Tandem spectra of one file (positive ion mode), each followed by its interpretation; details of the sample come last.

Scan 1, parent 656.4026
(105.0703, 0.893) C8H9+;(121.0654, 1.000) C8H9O+;(131.0861, 0.143) C10H11+;(133.0866, 0.921) C6H13O3+;(147.0812, 0.187) C10H11O+;(149.0968, 0.143) C10H13O+;(165.0919, 0.178) C10H13O2+;(177.1131, 0.207) C8H17O4+;(225.1283, 0.171) C16H17O+;(269.1549, 0.392) C18H21O2+
ID: Ion C34H58NO11+, likely [M+NH4]+ of C34H54O11; structure open. Retention 237 s.
Possible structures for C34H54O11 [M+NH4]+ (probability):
CC(c1ccccc1)c1ccc(OCCOCCOCCOCCOCCOCCOCCOCCOCCOCCO)cc1 (in silico), p=0.08
CC(c1ccccc1)c1ccccc1OCCOCCOCCOCCOCCOCCOCCOCCOCCOCCO (in silico), p=0.03
something else, p=0.89

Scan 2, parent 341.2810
(102.0917, 0.134) C5H12NO+;(280.2283, 1.000) C17H30NO2+ (C2H7NO lost);(296.2232, 0.030);(341.2812, 0.777) C19H37N2O3+ precursor
ID: The ion is C19H37N2O3+. Retention 245 s.

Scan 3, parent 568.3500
(105.0704, 0.899) C8H9+;(121.0654, 1.000) C8H9O+;(133.0866, 0.983) C6H13O3+;(147.0812, 0.175) C10H11O+;(149.0969, 0.122) C10H13O+;(165.0919, 0.318) C10H13O2+;(177.1131, 0.251) C8H17O4+;(209.1185, 0.144) C12H17O3+;(225.1287, 0.138) C16H17O+;(269.1551, 0.396) C18H21O2+
ID: The ion is C30H50NO9+. Retention 246 s.

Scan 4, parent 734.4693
(101.0600, 0.156) C5H9O2+;(111.0445, 1.000) C6H7O2+;(115.0759, 0.139) C6H11O2+;(129.0551, 0.745) C6H9O3+;(141.0916, 0.135) C8H13O2+;(143.0709, 0.847) C7H11O3+;(147.0658, 0.152) C6H11O4+;(211.1338, 0.823) C12H19O3+;(229.1444, 0.621) C12H21O4+;(339.1814, 0.158) C18H27O6+
ID: Ion C37H68NO13+, likely [M+NH4]+ of C37H64O13; structure open. Retention 302 s.

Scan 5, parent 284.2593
(95.0859, 0.172) C7H11+ (C10H23NO2 lost);(97.1016, 0.067) C7H13+ (C10H21NO2 lost);(109.1017, 0.132) C8H13+ (C9H21NO2 lost);(111.1173, 0.075) C8H15+ (C9H19NO2 lost);(123.1174, 0.098) C9H15+ (C8H19NO2 lost);(137.1332, 0.064) C10H17+ (C7H17NO2 lost);(211.2067, 0.499) C14H27O+ (C3H7NO lost);(228.2332, 0.212) C14H30NO+ (C3H4O lost);(240.2335, 0.070) C15H30NO+ (C2H4O lost);(284.2609, 1.000) C17H34NO2+ precursor
ID: The ion is C17H34NO2+. Retention 450 s.
Possible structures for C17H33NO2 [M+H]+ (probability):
CCCCCCCCCCCCCC(=O)NCCC=O (in silico), p=0.10
something else, p=0.90

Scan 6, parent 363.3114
(97.1015, 0.052);(99.1171, 0.029);(107.0707, 0.106);(111.1172, 0.034);(113.1329, 0.025);(133.0865, 1.000);(151.0971, 0.173) C6H15O4+;(177.1129, 0.161);(195.1236, 0.480) C8H19O5+ (C12H24 lost);(363.3129, 0.034) C20H43O5+ precursor
ID: 3,6,9,12-Tetraoxatetracosan-1-ol, C20H42O5, [M+H]+, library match (level 2). SMILES C(CCCCCCCCC)CCOCCOCCOCCOCCO Chain isomers are possible. Retention 468 s.

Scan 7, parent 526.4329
(117.0913, 0.062) C6H13O2+;(133.0864, 1.000);(177.1129, 0.299);(239.0478, 0.105);(240.0512, 0.074);(327.2024, 0.096) C14H31O8+ (C13H29N lost);(465.2516, 0.060);(469.1194, 0.125);(470.1228, 0.595);(483.2627, 0.083)
ID: Ion C27H60NO8+, likely [M+NH4]+ of C27H56O8; structure open. Retention 486 s.
Possible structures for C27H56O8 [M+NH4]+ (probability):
CCCCCCCCCCCCCOCCOCCOCCOCCOCCOCCOCCO, p=0.23
CC(C)CCCCCCCCCCOCCOCCOCCOCCOCCOCCOCCO, p=0.10
something else, p=0.67

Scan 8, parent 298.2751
(95.0858, 0.042) C7H11+;(97.1017, 0.027) C7H13+;(109.1018, 0.042) C8H13+ (C10H23NO2 lost);(111.1171, 0.028) C8H15+ (C10H21NO2 lost);(123.1171, 0.034) C9H15+ (C9H21NO2 lost);(193.1957, 0.027) C14H25+ (C4H11NO2 lost);(211.2067, 0.550) C14H27O+ (C4H9NO lost);(240.2331, 0.226) C15H30NO+ (C3H6O lost);(266.2493, 0.052) C17H32NO+ (CH4O lost);(298.2755, 1.000) C18H36NO2+ precursor
ID: The ion is C18H36NO2+. Retention 491 s.

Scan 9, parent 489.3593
(109.1014, 0.107) C8H13+;(123.1171, 0.083) C9H15+;(255.1194, 0.101);(269.1360, 0.097);(283.1157, 0.082);(346.3346, 0.262);(347.3387, 0.174);(348.3411, 0.896);(470.3574, 0.101);(489.3581, 1.000) C30H49O5+ precursor
ID: The ion is C30H49O5+. Retention 493 s.

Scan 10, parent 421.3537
(97.1015, 0.059) C7H13+;(109.1016, 0.029);(111.1173, 0.043) C8H15+;(117.0915, 0.035);(123.1172, 0.027);(133.0865, 1.000);(151.0973, 0.081) C6H15O4+;(177.1129, 0.166);(195.1238, 0.065) C8H19O5+;(239.1499, 0.130) C10H23O6+ (C13H26 lost)
ID: Ion C23H49O6+, likely [M+H]+ of C23H48O6; structure open. Retention 504 s.
Possible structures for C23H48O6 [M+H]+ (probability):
2-[2-[2-[2-(2-tridecoxyethoxy)ethoxy]ethoxy]ethoxy]ethanol, CCCCCCCCCCCCCOCCOCCOCCOCCOCCO, p=0.23
CC(C)CCCCCCCCCCOCCOCCOCCOCCOCCO, p=0.12
something else, p=0.65

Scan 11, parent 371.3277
(115.0871, 1.000) C5H11N2O+;(116.0710, 0.042) C5H10NO2+;(144.1025, 0.320) C7H14NO2+;(161.1292, 0.273) C7H17N2O2+;(268.2647, 0.456) C17H34NO+ (C4H9NO2 lost);(371.3296, 0.077) C21H43N2O3+ precursor
ID: The ion is C21H43N2O3+. Retention 513 s.

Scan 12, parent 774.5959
(97.1016, 0.079) C7H13+;(111.1170, 0.053) C8H15+;(117.0914, 0.140) C6H13O2+;(131.0702, 0.048) C6H11O3+;(133.0863, 1.000) C6H13O3+;(175.0976, 0.024);(177.1129, 0.253) C8H17O4+;(184.0739, 0.050);(221.1387, 0.039);(299.2958, 0.024)
ID: Ion C39H84NO13+, likely [M+NH4]+ of C39H80O13; structure open. Retention 543 s.
Possible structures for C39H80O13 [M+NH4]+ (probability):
CCCCCCCCCCCCCCCOCCOCCOCCOCCOCCOCCOCCOCCOCCOCCOCCOCCO, p=0.48
something else, p=0.52

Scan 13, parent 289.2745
(89.0573, 0.376);(107.0711, 1.000) C4H11O3+ (C13H26 lost);(205.2324, 0.026);(219.2357, 0.028);(271.2149, 0.104)
ID: The ion is C17H37O3+. Retention 545 s.
Possible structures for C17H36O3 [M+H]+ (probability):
2-[2-(11-methyldodecoxy)ethoxy]ethanol, CC(C)CCCCCCCCCCOCCOCCO, p=0.17
2-(2-tridecoxyethoxy)ethanol, CCCCCCCCCCCCCOCCOCCO, p=0.10
2-(2-tridecan-5-yloxyethoxy)ethanol, CCCCCCCCC(CCCC)OCCOCCO, p=0.05
2-(2-tridecan-6-yloxyethoxy)ethanol, CCCCCCCC(CCCCC)OCCOCCO, p=0.04
2-(2-tridecan-3-yloxyethoxy)ethanol, CCCCCCCCCCC(CC)OCCOCCO, p=0.03
something else, p=0.61

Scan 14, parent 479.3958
(97.1015, 0.113) C7H13+;(109.1017, 0.084) C8H13+;(111.1173, 0.086) C8H15+;(117.0913, 0.051) C6H13O2+;(123.1172, 0.052) C9H15+;(125.1333, 0.040) C9H17+;(133.0865, 1.000);(151.1490, 0.042) C11H19+;(177.1130, 0.216);(195.1247, 0.042)
ID: Ion C26H55O7+, likely [M+H]+ of C26H54O7; structure open. Retention 548 s.
Possible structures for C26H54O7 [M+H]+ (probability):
3,6,9,12,15,18-Hexaoxadotriacontan-1-ol, CCCCCCCCCCCCCCOCCOCCOCCOCCOCCOCCO, p=0.51
CCCCCCCCCCCCCCC(O)COCCOCCOCCOCCOCCO, p=0.04
something else, p=0.45

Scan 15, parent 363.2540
(95.0858, 0.253) C7H11+;(109.1015, 0.391) C8H13+;(121.1015, 0.202) C9H13+;(123.0810, 0.241) C8H11O+;(123.1173, 0.349) C9H15+;(137.0966, 0.215) C9H13O+;(149.0239, 1.000) C8H5O3+;(149.1330, 0.174) C11H17+;(251.0473, 0.324);(307.1092, 0.242)
ID: Ion C22H35O4+, likely [M+H]+ of C22H34O4; structure open. Retention 598 s.

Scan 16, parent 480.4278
(95.0861, 0.095) C7H11+;(97.1015, 0.141) C7H13+;(109.1016, 0.157) C8H13+;(111.1171, 0.148) C8H15+;(123.1169, 0.151) C9H15+;(133.0864, 1.000);(137.1336, 0.074) C10H17+;(151.0976, 0.088) C6H15O4+;(177.1132, 0.184);(239.1499, 0.299) C10H23O6+
ID: Ion C26H58NO6+, likely [M+NH4]+ of C26H54O6; structure open. Class: Organooxygen compounds. Retention 681 s.
Possible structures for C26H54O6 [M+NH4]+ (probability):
2-[2-[2-[2-(2-hexadecoxyethoxy)ethoxy]ethoxy]ethoxy]ethanol, CCCCCCCCCCCCCCCCOCCOCCOCCOCCOCCO, p=0.52
something else, p=0.48

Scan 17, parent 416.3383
(97.0648, 0.023);(116.0710, 0.829) C5H10NO2+;(178.1080, 0.049) C7H16NO4+;(283.2642, 1.000) C18H35O2+ (C5H11NO3 lost)
ID: Best ion formula, uncertain: C23H46NO5+. Retention 686 s.

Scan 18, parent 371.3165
(97.1013, 0.020);(101.0601, 0.286) C5H9O2+;(111.0445, 0.817) C6H7O2+;(129.0551, 1.000) C6H9O3+;(147.0658, 0.105) C6H11O4+;(181.0855, 0.021);(241.1807, 0.131) C14H25O3+ (*C(=O)CCCCC(=O)OCC(CC)CCCC)
ID: C22H42O4, seen as [M+H]+. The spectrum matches Di(2-ethylhexyl) adipate, CCCCC(CC)COC(=O)CCCCC(=O)OCC(CC)CCCC (MSI level 2). Retention 782 s.

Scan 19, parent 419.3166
(95.0859, 0.158) C7H11+;(97.1015, 0.128) C7H13+;(109.1014, 0.298) C8H13+;(121.1013, 0.129) C9H13+;(123.0810, 0.314) C8H11O+;(123.1176, 0.285) C9H15+;(149.0239, 1.000) C8H5O3+;(151.1488, 0.149) C11H19+;(191.1800, 0.124) C14H23+;(331.2986, 0.156)
ID: The ion is C26H43O4+. Retention 802 s.

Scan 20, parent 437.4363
(95.0858, 0.421) C7H11+;(97.1015, 0.833) C7H13+;(109.1015, 1.000) C8H13+;(111.1172, 0.924) C8H15+;(123.1173, 0.766) C9H15+;(125.1329, 0.411) C9H17+;(127.1123, 0.229) C8H15O+;(137.1329, 0.530) C10H17+;(151.1487, 0.796) C11H19+;(165.1645, 0.266) C12H21+
ID: The ion is C29H57O2+. Retention 812 s.

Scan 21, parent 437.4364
(95.0859, 0.468) C7H11+;(97.1016, 0.925) C7H13+;(109.1016, 0.994) C8H13+;(111.1173, 1.000) C8H15+;(123.1173, 0.786) C9H15+;(125.1330, 0.433) C9H17+;(137.1331, 0.557) C10H17+;(149.1330, 0.218) C11H17+;(151.1488, 0.950) C11H19+;(165.1646, 0.274) C12H21+
ID: The ion is C29H57O2+. Retention 833 s.

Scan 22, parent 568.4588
(123.1173, 0.215) C9H15+;(311.2960, 0.079) C20H39O2+;(328.3224, 0.042) C20H42NO2+;(368.3539, 1.000) C23H46NO2+;(394.3696, 0.045) C25H48NO2+ (C8H14O4 lost);(568.4589, 0.354) C33H62NO6+ precursor
ID: Best ion formula, uncertain: C33H62NO6+. Retention 834 s.

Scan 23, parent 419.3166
(95.0859, 0.053) C7H11+;(97.1015, 0.041) C7H13+;(109.1016, 0.092) C8H13+;(121.1015, 0.044) C9H13+;(123.0808, 0.068) C8H11O+;(123.1171, 0.070) C9H15+;(137.1333, 0.033);(149.0238, 1.000) C8H5O3+;(149.1329, 0.031);(401.3413, 0.030)
ID: The ion is C26H43O4+. Class: Benzene and substituted derivatives. Retention 836 s.

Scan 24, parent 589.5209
(95.0858, 0.770) C7H11+;(97.1014, 0.464) C7H13+;(109.1016, 0.507) C8H13+;(111.1172, 0.285) C8H15+;(121.1016, 0.505) C9H13+;(123.1173, 0.234) C9H15+;(135.1173, 0.492) C10H15+;(149.1330, 0.226) C11H17+;(265.2537, 0.227) C18H33O+;(589.5195, 1.000) C38H69O4+ precursor
ID: The ion is C38H69O4+. Class: Glycerolipids. Retention 967 s.

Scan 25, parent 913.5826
(184.0729, 0.137) C9H12O4+•;(283.0200, 0.516);(284.0233, 0.171);(285.0243, 0.105);(295.2433, 0.191) C22H31+;(313.2534, 0.524) C22H33O+;(341.3067, 0.583) C21H41O3+;(369.2800, 1.000) C25H37O2+;(387.2916, 0.137) C25H39O3+;(653.5519, 0.606)
ID: Ion C49H86O13P+, likely [M+H]+ of C49H85O13P; structure open. Class: Glycerophospholipids. Retention 1051 s.

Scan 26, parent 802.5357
(146.9825, 0.521) C2H5NaO4P+;(184.0742, 0.041);(313.2754, 0.081) C19H37O3+;(487.2239, 0.050) C25H37NaO6P+;(597.4905, 0.166);(619.4725, 1.000);(743.4653, 0.140) C41H69NaO8P+ (C3H9N lost);(802.5360, 0.032) C44H78NNaO8P+ precursor
ID: Ion C44H78NNaO8P+, likely [M+Na]+ of C44H78NO8P; structure open. Class: Glycerophospholipids. Retention 1066 s.

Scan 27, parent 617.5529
(95.0859, 0.464) C7H11+;(97.1016, 0.200) C7H13+;(107.0860, 0.064) C8H11+;(109.1017, 0.339) C8H13+;(111.1173, 0.074) C8H15+;(121.1017, 0.148) C9H13+;(123.1174, 0.162) C9H15+;(135.1175, 0.116) C10H15+;(137.1331, 0.100) C10H17+;(617.5521, 1.000) C40H73O4+ precursor
ID: The ion is C40H73O4+. Retention 1101 s.

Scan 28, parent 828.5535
(146.9824, 0.610) C2H5NaO4P+;(184.0741, 0.057);(441.2396, 0.050) C21H39NaO6P+;(623.5058, 0.249);(645.4879, 1.000);(769.4810, 0.110) C43H71NaO8P+ (C3H9N lost);(828.5514, 0.030) C46H80NNaO8P+ precursor
ID: Ion C46H80NNaO8P+, likely [M+Na]+ of C46H80NO8P; structure open. Retention 1107 s.

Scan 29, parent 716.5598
(95.0859, 0.041) C7H11+;(97.1015, 0.033);(109.1016, 0.032);(121.1018, 0.027);(135.1175, 0.031);(265.2540, 0.035);(280.3012, 0.080) C19H38N+;(327.2910, 0.128) C20H39O3+;(339.2910, 1.000) C21H39O3+;(378.2787, 0.146) C19H41NO4P+
ID: The ion is C40H79NO7P+. Retention 1345 s.

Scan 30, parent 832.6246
(93.0701, 0.039);(105.0703, 0.031);(119.0859, 0.036);(131.0859, 0.039);(184.0741, 1.000) C5H15NO4P+;(185.0777, 0.215);(186.0784, 0.085);(350.3795, 0.097) C24H48N+;(385.2751, 0.447) C25H37O3+;(448.3576, 0.103)
ID: The ion is C49H87NO7P+. Class: Glycerophospholipids. Retention 1438 s.

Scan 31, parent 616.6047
(238.2541, 0.048) C16H32N+;(250.2541, 0.427) C17H32N+;(252.2697, 0.129) C17H34N+;(264.2698, 1.000) C18H34N+;(268.2647, 0.088) C17H34NO+;(282.2804, 0.203) C18H36NO+;(598.5953, 0.035);(616.6053, 0.042) C41H78NO2+ precursor
ID: [M+H-H2O]+ of Cer 41:2;O2, C41H79NO3 (rule-based lipid annotation). Retention 1450 s.

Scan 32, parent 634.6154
(109.1015, 0.222) C8H13+;(123.1173, 0.231) C9H15+;(133.0864, 1.000);(165.0913, 0.254) C10H13O2+;(247.2060, 0.427) C17H27O+;(264.2696, 0.898) C18H34N+;(265.2729, 0.925);(266.2755, 0.306);(291.2327, 0.628) C19H31O2+;(616.6184, 0.328)
ID: [M+H]+ of Cer 18:1;O2/23:1, C41H79NO3 (rule-based lipid annotation). Retention 1451 s.

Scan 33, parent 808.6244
(95.0858, 0.110) C7H11+;(119.0860, 0.140) C9H11+;(129.0553, 0.100) C6H9O3+;(164.0090, 0.136);(184.0743, 0.111) C5H15NO4P+;(203.1803, 0.185) C15H23+;(350.3799, 0.289) C24H48N+;(361.2755, 1.000) C23H37O3+;(448.3572, 0.341) C24H51NO4P+;(765.5769, 0.154)
ID: The ion is C47H87NO7P+. Retention 1455 s.

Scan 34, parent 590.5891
(224.2383, 0.021);(236.2385, 0.169) C16H30N+;(238.2541, 0.129) C16H32N+;(250.2541, 1.000) C17H32N+;(252.2697, 0.062) C17H34N+;(254.2489, 0.035);(264.2698, 0.504) C18H34N+;(268.2647, 0.188) C17H34NO+;(278.2855, 0.049) C19H36N+;(282.2805, 0.097) C18H36NO+
ID: Cer 39:1;O2, C39H77NO3, [M+H-H2O]+; ceramide by its class-specific fragments. Retention 1456 s.

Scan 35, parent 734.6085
(95.0859, 0.083) C7H11+;(97.1017, 0.080) C7H13+;(99.1173, 0.103) C7H15+;(109.1017, 0.098) C8H13+;(111.1175, 0.063) C8H15+;(184.0745, 0.806) C5H15NO4P+;(239.2384, 0.071) C16H31O+;(282.2811, 0.142) C18H36NO+;(338.3449, 0.073);(593.5897, 1.000) C39H77O3+ (C2H8NO4P lost)
ID: The ion is C41H85NO7P+. Retention 1457 s.

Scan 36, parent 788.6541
(95.0857, 0.024);(97.1013, 0.034);(109.1016, 0.039);(123.1176, 0.035);(184.0741, 1.000) C5H15NO4P+;(395.3541, 0.039);(396.3560, 0.063);(397.3596, 0.054);(647.6367, 0.165) C43H83O3+ (C2H8NO4P lost);(770.7855, 0.050)
ID: Formula only (level 4): ion C45H91NO7P+; adduct uncertain. Retention 1507 s.

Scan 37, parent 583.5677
(313.3545, 0.117);(495.3795, 0.060);(523.4313, 0.081);(525.3992, 0.059);(527.4506, 0.091);(547.4119, 0.103);(548.3961, 0.068);(564.9232, 0.301);(565.5585, 1.000) C37H73O3+ (H2O lost);(566.5653, 0.297)
ID: The ion is C37H75O4+. Retention 1518 s.

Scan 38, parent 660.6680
(252.2699, 0.131) C17H34N+;(264.2698, 1.000) C18H34N+;(280.3012, 0.063) C19H38N+;(282.2805, 0.205) C18H36NO+;(292.3013, 0.513) C20H38N+;(310.3120, 0.100) C20H40NO+;(396.4218, 0.024);(642.6606, 0.023);(660.6775, 0.027)
ID: [M+H-H2O]+ of Cer 44:1;O2, C44H87NO3 (rule-based lipid annotation). Retention 1569 s.

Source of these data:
Organism: Homo sapiens
Mass spectrometer: LTQ Orbitrap Velos
Preparation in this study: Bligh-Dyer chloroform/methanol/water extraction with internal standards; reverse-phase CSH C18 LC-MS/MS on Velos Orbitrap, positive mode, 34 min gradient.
Strain: HEK293T-ACE2
Treatment: SARS-CoV-2 infection (USA-WA1/2020)
Time: 24 h
Material: cells
Data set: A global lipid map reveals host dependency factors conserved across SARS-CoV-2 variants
